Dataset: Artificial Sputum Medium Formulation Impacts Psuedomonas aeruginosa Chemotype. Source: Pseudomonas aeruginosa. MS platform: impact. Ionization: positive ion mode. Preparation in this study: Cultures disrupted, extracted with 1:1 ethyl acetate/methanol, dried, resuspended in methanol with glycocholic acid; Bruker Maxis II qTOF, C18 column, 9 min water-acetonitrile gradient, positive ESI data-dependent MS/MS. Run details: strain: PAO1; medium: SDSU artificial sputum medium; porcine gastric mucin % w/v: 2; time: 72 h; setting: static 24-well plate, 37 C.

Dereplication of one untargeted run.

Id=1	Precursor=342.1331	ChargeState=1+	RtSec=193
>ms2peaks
342.128/0.05;312.115/0.03;311.111/0.18;310.106/1.00 [C18H16NO4+ loss of CH4O];297.095/0.11;296.090/0.89 [C17H14NO4+ loss of C2H6O]
283.078/0.11;282.075/0.85 [C16H12NO4+ loss of C3H8O];281.120/0.03;268.100/0.04;268.062/0.05;239.091/0.12
238.086/0.65 [C15H12NO2+ loss of C4H8O3];236.070/0.09 [C15H10NO2+ loss of C4H10O3];212.086/0.04;211.084/0.10 [C10H13NO4+•];210.077/0.07;210.056/0.12
209.070/0.17;185.095/0.02;116.070/0.03;98.096/0.02
Call: Composition C19H20NO5+; not identified further. Estimated probability 0.98.

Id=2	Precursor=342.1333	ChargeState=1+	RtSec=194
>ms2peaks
312.112/0.02;311.110/0.14;310.108/1.00 [C18H16NO4+ loss of CH4O];297.094/0.15;296.090/0.81 [C17H14NO4+ loss of C2H6O];283.078/0.15
282.076/0.71 [C16H12NO4+ loss of C3H8O];281.119/0.03;268.099/0.03;268.061/0.06;254.107/0.05;252.087/0.02
239.089/0.10;238.086/0.70 [C15H12NO2+ loss of C4H8O3];236.071/0.07 [C15H10NO2+ loss of C4H10O3];228.096/0.02;212.090/0.03;211.086/0.17
210.078/0.15;210.054/0.17 [C13H8NO2+ loss of C6H12O3];209.071/0.26;160.990/0.04
Call: Composition C19H20NO5+; not identified further. Estimated probability 0.98.

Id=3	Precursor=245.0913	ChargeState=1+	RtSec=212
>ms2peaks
217.097/0.11 [C12H13N2O2+ loss of CO];214.068/0.04;213.065/0.34 [C12H9N2O2+ loss of CH4O];210.082/0.03;205.134/0.04;187.082/0.03
186.079/0.12 [C11H10N2O+•];185.070/0.23 [C11H9N2O+ loss of C2H4O2];172.058/0.03;171.079/0.05 [C12H11O+ loss of CH2N2O2];171.054/0.22;160.084/0.03
159.086/0.03;158.079/0.11;157.076/1.00 [C10H9N2+ loss of C3H4O3];156.068/0.06;154.074/0.03;145.008/0.05
143.060/0.03;142.051/0.17 [C9H6N2+•];116.049/0.05 [C8H6N+ loss of C5H7NO3];101.007/0.03
Call: Likely formula C13H12N2O3 ([M+H]+, ion C13H13N2O3+). Estimated probability 0.84.

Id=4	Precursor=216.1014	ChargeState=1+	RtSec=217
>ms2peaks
216.102/0.28 [C13H14NO2+ (precursor)];199.096/0.26;198.091/1.00 [C13H12NO+ loss of H2O];184.074/0.13 [C12H10NO+ loss of CH4O];183.068/0.31 [C12H9NO+•];182.097/0.19
174.092/0.14;172.076/0.14;171.068/0.09;170.058/0.09 [C11H8NO+ loss of C2H6O];167.070/0.08;162.054/0.08 [C9H8NO2+ loss of C4H6]
159.068/0.12 [C10H9NO+•];155.973/0.07;144.044/0.05 [C9H6NO+ loss of C4H8O];142.953/0.23;132.959/0.13;131.950/0.06
127.053/0.06;116.049/0.05 [C8H6N+ loss of C5H8O2];111.987/0.08;98.976/0.19
Call: Likely formula C13H13NO2 ([M+H]+, ion C13H14NO2+). Estimated probability 0.91.

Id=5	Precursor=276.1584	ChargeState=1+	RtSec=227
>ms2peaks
276.157/0.26 [C16H22NO3+ (precursor)];258.148/1.00 [C16H20NO2+ loss of H2O];217.082/0.08;212.111/0.08;211.101/0.08;211.065/0.08
186.090/0.11;185.077/0.13;184.074/0.14;183.067/0.09;176.987/0.12;175.061/0.23
173.085/0.08;172.074/0.26 [C11H10NO+ loss of C5H12O2];162.054/0.09 [C9H8NO2+ loss of C7H14O];160.077/0.06;159.067/0.07;146.062/0.18
142.950/0.07;132.045/0.08;98.975/0.14;72.943/0.07
Call: Composition C16H22NO3+; not identified further. Estimated probability 0.98.

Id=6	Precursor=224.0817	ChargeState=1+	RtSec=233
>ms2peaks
224.083/0.08 [C13H10N3O+ (precursor)];208.058/0.14;207.054/0.90 [C13H7N2O+ loss of NH3];196.087/0.04;181.073/0.02;180.062/0.10
179.059/1.00 [C12H7N2+ loss of CH3NO];171.102/0.02;171.053/0.02;165.010/0.02;157.023/0.03;153.044/0.08
152.049/0.08 [C11H6N+ loss of C2H4N2O];145.008/0.04;136.932/0.02;123.041/0.02;122.947/0.02;105.067/0.01
105.031/0.02;103.051/0.01;101.955/0.02;98.058/0.02
Call: phenazine-1-carboxamide, NC(=O)c1cccc2nc3ccccc3nc12; C13H9N3O, [M+H]+. No standard was run. Likely class: Diazanaphthalenes. Estimated probability 0.92.
Structure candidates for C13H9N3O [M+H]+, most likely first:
phenazine-1-carboxamide, NC(=O)c1cccc2nc3ccccc3nc12 (0.92)
other (0.08)

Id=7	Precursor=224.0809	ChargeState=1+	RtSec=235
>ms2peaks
224.084/0.03;208.059/0.08;207.054/0.55 [C13H7N2O+ loss of NH3];196.085/0.01;182.054/0.01;181.076/0.08 [C12H9N2+ loss of HNCO]
180.063/0.17;179.059/1.00 [C12H7N2+ loss of CH3NO];153.046/0.04;152.049/0.04;140.924/0.01;136.939/0.01
129.049/0.02;123.011/0.01;109.000/0.01;101.009/0.02;82.998/0.02
Call: phenazine-1-carboxamide, NC(=O)c1cccc2nc3ccccc3nc12; C13H9N3O, [M+H]+. No standard was run. Likely class: Diazanaphthalenes. Estimated probability 0.94.
Structure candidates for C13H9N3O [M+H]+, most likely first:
phenazine-1-carboxamide, NC(=O)c1cccc2nc3ccccc3nc12 (0.94)
other (0.06)

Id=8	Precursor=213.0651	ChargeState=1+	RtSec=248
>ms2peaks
213.065/0.65 [C12H9N2O2+ (precursor)];187.058/0.04;186.073/0.12;186.054/0.20 [C11H8NO2+ loss of HCN];185.070/1.00 [C11H9N2O+ loss of CO];168.064/0.02
159.061/0.02;158.059/0.16 [C10H8NO+ loss of C2HNO];157.076/0.04 [C10H9N2+ loss of C2O2];156.067/0.02;155.061/0.02;144.045/0.04 [C9H6NO+ loss of C3H3NO]
142.954/0.02;141.055/0.02;140.050/0.04 [C10H6N+ loss of C2H3NO2];134.060/0.02;132.958/0.02;131.068/0.02
130.067/0.08;119.064/0.03;118.062/0.02;77.039/0.02
Call: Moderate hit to 2-Amino-3H-phenoxazin-3-one, Nc1cc2nc3ccccc3oc-2cc1=O; C12H8N2O2 as [M+H]+. The formula is firmer than the structure. Belongs to Organoheterocyclic compounds / Benzoxazines.

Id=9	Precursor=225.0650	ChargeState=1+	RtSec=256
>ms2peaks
225.062/0.01;208.058/0.09;207.054/0.55 [C13H7N2O+ loss of H2O];197.072/0.03;180.064/0.13;179.059/1.00 [C12H7N2+ loss of CH2O2]
153.042/0.01;152.049/0.03 [C11H6N+ loss of C2H3NO2];128.050/0.02 [C9H6N+ loss of C4H3NO2];118.966/0.01;101.950/0.02
Call: [M+H]+, C13H8N2O2, O=C(O)c1cccc2nc3ccccc3nc12, phenazine-1-carboxylic acid [level 2] No standard was run, so an isomer is possible.

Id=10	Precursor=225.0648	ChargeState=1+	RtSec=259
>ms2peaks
225.066/0.02 [C13H9N2O2+ (precursor)];208.058/0.07;207.055/0.52 [C13H7N2O+ loss of H2O];180.062/0.12;179.060/1.00 [C12H7N2+ loss of CH2O2];153.045/0.03
152.050/0.04 [C11H6N+ loss of C2H3NO2]
Call: C13H8N2O2, seen as [M+H]+. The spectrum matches phenazine-1-carboxylic acid, O=C(O)c1cccc2nc3ccccc3nc12 (MSI level 2).

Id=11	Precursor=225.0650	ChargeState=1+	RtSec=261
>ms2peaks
225.065/0.02 [C13H9N2O2+ (precursor)];208.058/0.06;207.054/0.47 [C13H7N2O+ loss of H2O];197.070/0.01 [C12H9N2O+ loss of CO];180.062/0.11;179.060/1.00 [C12H7N2+ loss of CH2O2]
153.045/0.03;152.050/0.04 [C11H6N+ loss of C2H3NO2]
Call: phenazine-1-carboxylic acid, C13H8N2O2, [M+H]+, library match (level 2). SMILES O=C(O)c1cccc2nc3ccccc3nc12 Isomers are not excluded.

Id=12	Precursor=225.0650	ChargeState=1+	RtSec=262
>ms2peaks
225.064/0.01 [C13H9N2O2+ (precursor)];208.057/0.07;207.054/0.48 [C13H7N2O+ loss of H2O];180.063/0.11;179.060/1.00 [C12H7N2+ loss of CH2O2];153.045/0.02
152.049/0.04 [C11H6N+ loss of C2H3NO2]
Call: [M+H]+ of phenazine-1-carboxylic acid (C13H8N2O2); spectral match. O=C(O)c1cccc2nc3ccccc3nc12 Isomers are not excluded.

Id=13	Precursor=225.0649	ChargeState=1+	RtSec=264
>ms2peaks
225.065/0.01 [C13H9N2O2+ (precursor)];208.057/0.07;207.054/0.49 [C13H7N2O+ loss of H2O];197.069/0.01 [C12H9N2O+ loss of CO];180.063/0.12;179.059/1.00 [C12H7N2+ loss of CH2O2]
153.045/0.02;152.049/0.04 [C11H6N+ loss of C2H3NO2]
Call: Neutral formula C13H8N2O2 ([M+H]+); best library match phenazine-1-carboxylic acid, SMILES O=C(O)c1cccc2nc3ccccc3nc12. A positional isomer or stereoisomer could give the same spectrum. Class: Organoheterocyclic compounds / Diazanaphthalenes.

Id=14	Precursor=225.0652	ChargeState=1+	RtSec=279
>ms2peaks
208.058/0.05;207.054/0.53 [C13H7N2O+ loss of H2O];197.071/0.02 [C12H9N2O+ loss of CO];180.063/0.13;179.059/1.00 [C12H7N2+ loss of CH2O2];153.045/0.03
152.048/0.03 [C11H6N+ loss of C2H3NO2];129.043/0.01 [C8H5N2+ loss of C5H4O2]
Call: phenazine-1-carboxylic acid, C13H8N2O2, [M+H]+, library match (level 2). SMILES O=C(O)c1cccc2nc3ccccc3nc12

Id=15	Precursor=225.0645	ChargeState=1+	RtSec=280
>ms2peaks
209.061/0.01;208.057/0.08;207.054/0.57 [C13H7N2O+ loss of H2O];197.071/0.02 [C12H9N2O+ loss of CO];180.064/0.12;179.060/1.00 [C12H7N2+ loss of CH2O2]
153.044/0.03;152.048/0.04 [C11H6N+ loss of C2H3NO2]
Call: phenazine-1-carboxylic acid, C13H8N2O2, [M+H]+, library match (level 2). SMILES O=C(O)c1cccc2nc3ccccc3nc12 Regioisomers cannot be ruled out by MS2. (Organoheterocyclic compounds > Diazanaphthalenes)

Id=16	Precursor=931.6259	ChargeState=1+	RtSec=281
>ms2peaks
931.623/0.03 [C52H87N2O12+ (precursor)];468.324/0.03;467.319/0.15;466.315/0.51 [C26H44NO6+];450.310/0.02;449.308/0.10
448.305/0.36 [C26H42NO5+];432.301/0.03;431.298/0.22;430.295/0.79 [C26H40NO4+];414.290/0.03;413.287/0.25
412.284/1.00 [C26H38NO3+];338.255/0.03;337.251/0.16 [C24H33O+];319.241/0.03;227.142/0.01;158.081/0.01
Call: Composition C52H87N2O12+; not identified further. Estimated probability 1.00.

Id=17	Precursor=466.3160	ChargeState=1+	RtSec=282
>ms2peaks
430.295/0.08 [C26H40NO4+ loss of 2 H2O];413.287/0.26;412.284/1.00 [C26H38NO3+ loss of 3 H2O];338.255/0.18;337.252/0.68 [C24H33O+ loss of C2H11NO5];320.245/0.08
319.241/0.32 [C24H31+ loss of C2H13NO6];295.241/0.07;241.194/0.07 [C18H25+];229.157/0.06;227.178/0.11 [C17H23+];227.142/0.24 [C16H19O+]
225.163/0.07 [C17H21+];213.163/0.19 [C16H21+];211.147/0.09 [C16H19+];209.132/0.23 [C16H17+];199.147/0.16 [C15H19+];185.132/0.06 [C14H17+]
161.132/0.06 [C12H17+];159.116/0.10 [C12H15+];158.081/0.20 [C7H12NO3+ (piece *C(C)CCC(=O)NCC(=O)O)];145.101/0.06 [C11H13+]
Call: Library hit: glycocholic acid; C26H43NO6; [M+H]+; CC(CCC(=O)NCC(=O)O)C1CCC2C3C(O)CC4CC(O)CCC4(C)C3CC(O)C12C.

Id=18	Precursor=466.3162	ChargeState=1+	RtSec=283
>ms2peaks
430.295/0.09 [C26H40NO4+ loss of 2 H2O];413.287/0.31;412.285/1.00 [C26H38NO3+ loss of 3 H2O];338.255/0.20;337.252/0.81 [C24H33O+ loss of C2H11NO5];320.245/0.09
319.242/0.35 [C24H31+ loss of C2H13NO6];295.241/0.07;241.194/0.09 [C18H25+];229.158/0.08;227.178/0.14 [C17H23+];227.142/0.27 [C16H19O+]
225.163/0.09 [C17H21+];213.163/0.20 [C16H21+];211.147/0.12 [C16H19+];209.132/0.26 [C16H17+];199.147/0.19 [C15H19+];185.132/0.07 [C14H17+]
159.117/0.12 [C12H15+];158.081/0.22 [C7H12NO3+ (piece *C(C)CCC(=O)NCC(=O)O)];147.117/0.07 [C11H15+];76.040/0.08 [C2H6NO2+]
Call: [M+H]+ of glycocholic acid (C26H43NO6); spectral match. CC(CCC(=O)NCC(=O)O)C1CCC2C3C(O)CC4CC(O)CCC4(C)C3CC(O)C12C Stereochemistry is not determined.

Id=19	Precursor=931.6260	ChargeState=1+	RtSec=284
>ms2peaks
931.627/0.02 [C52H87N2O12+ (precursor)];468.323/0.02;467.319/0.10;466.316/0.37 [C26H44NO6+];450.313/0.01;449.309/0.08
448.305/0.27 [C26H42NO5+];432.302/0.03;431.299/0.18;430.295/0.65 [C26H40NO4+];414.291/0.04;413.288/0.26
412.284/1.00 [C26H38NO3+];338.256/0.04;337.252/0.16 [C24H33O+];319.242/0.03;158.081/0.01
Call: Composition C52H87N2O12+; not identified further. Estimated probability 1.00.
Structure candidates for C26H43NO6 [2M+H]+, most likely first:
glycocholic acid, CC(CCC(=O)NCC(=O)O)C1CCC2C3C(O)CC4CC(O)CCC4(C)C3CC(O)C12C (0.30)
other (0.70)

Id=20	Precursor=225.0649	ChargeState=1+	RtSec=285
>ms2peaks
208.058/0.08;207.054/0.48 [C13H7N2O+ loss of H2O];197.071/0.01 [C12H9N2O+ loss of CO];180.064/0.10;179.060/1.00 [C12H7N2+ loss of CH2O2];153.045/0.04
152.048/0.04 [C11H6N+ loss of C2H3NO2];125.039/0.01
Call: Level 2: phenazine-1-carboxylic acid | C13H8N2O2 | [M+H]+ | O=C(O)c1cccc2nc3ccccc3nc12
